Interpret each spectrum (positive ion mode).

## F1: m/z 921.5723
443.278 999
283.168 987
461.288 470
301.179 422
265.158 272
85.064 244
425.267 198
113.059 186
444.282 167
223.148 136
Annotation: Composition C54H81O12+; not identified further. Eluted at 4.9 min.
Fragment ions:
  85.064 = C5H9O+
  113.059 = C6H9O2+
  223.148 = C17H19+
  265.158 = C19H21O+
  283.168 = C19H23O2+
  301.179 = C19H25O3+
  425.267 = C27H37O4+
  443.278 = C27H39O5+
  461.288 = C27H41O6+

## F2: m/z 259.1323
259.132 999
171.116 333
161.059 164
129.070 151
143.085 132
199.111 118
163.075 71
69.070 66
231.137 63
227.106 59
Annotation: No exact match. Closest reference: a known compound, COC(=O)C1=CC(O)C23OOC1CC2(C)CCC3C(C)C ([M+H-2H2O]+ 261.1485), shifted by -2.0157 (-H2). That gives C16H19O3+. The formula is firmer than the structure. Eluted at 4.9 min.
Fragment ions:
  129.070 = C10H9+ loss of C6H10O3
  143.085 = C11H11+ loss of C5H8O3
  161.059 = C10H9O2+ loss of C6H10O
  163.075 = C10H11O2+ loss of C6H8O
  171.116 = C13H15+ loss of C3H4O3
  199.111 = C14H15O+ loss of C2H4O2
  227.106 = C15H15O2+ loss of CH4O
  231.137 = C15H19O2+ loss of CO
  259.132 = C16H19O3+ precursor

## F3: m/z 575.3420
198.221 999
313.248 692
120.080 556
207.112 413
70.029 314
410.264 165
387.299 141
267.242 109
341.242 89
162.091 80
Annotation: C30H47N4O7+; most likely C30H46N4O7 as [M+H]+. No structure assigned. Eluted at 6.2 min.
Fragment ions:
  70.029 = C3H4NO+
  120.080 = C8H10N+
  162.091 = C10H12NO+
  198.221 = C13H28N+
  207.112 = C11H15N2O2+
  267.242 = C16H31N2O+
  313.248 = C17H33N2O3+
  341.242 = C18H33N2O4+
  387.299 = C24H39N2O2+ loss of C6H8N2O5
  410.264 = C21H36N3O5+ loss of C9H11NO2

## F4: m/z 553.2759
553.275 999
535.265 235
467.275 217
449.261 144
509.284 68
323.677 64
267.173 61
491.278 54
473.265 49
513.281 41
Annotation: C30H42NaO8+; most likely C30H42O8 as [M+Na]+. No structure assigned. Eluted at 5.8 min.
Fragment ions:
  267.173 = C19H23O+
  467.275 = C27H40NaO5+ loss of C3H2O3
  473.265 = C29H38NaO4+ loss of CH4O4
  535.265 = C30H40NaO7+ loss of H2O
  553.275 = C30H42NaO8+ precursor

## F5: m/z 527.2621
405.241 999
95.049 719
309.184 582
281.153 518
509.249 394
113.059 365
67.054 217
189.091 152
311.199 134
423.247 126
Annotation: Composition C30H39O8+; not identified further. Eluted at 5.5 min.
Fragment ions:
  67.054 = C5H7+
  95.049 = C6H7O+
  113.059 = C6H9O2+
  189.091 = C12H13O2+
  281.153 = C19H21O2+
  309.184 = C21H25O2+
  311.199 = C21H27O2+
  405.241 = C27H33O3+ loss of C3H6O5

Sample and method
Organism or sample type: Alternaria
Mass spectrometer: Q Exactive
Material: fungal culture extract
Method: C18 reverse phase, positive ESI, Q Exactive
Extract: ethyl acetate
Time: 3 weeks
Title: Chemical and Genetic Fungal Diversity
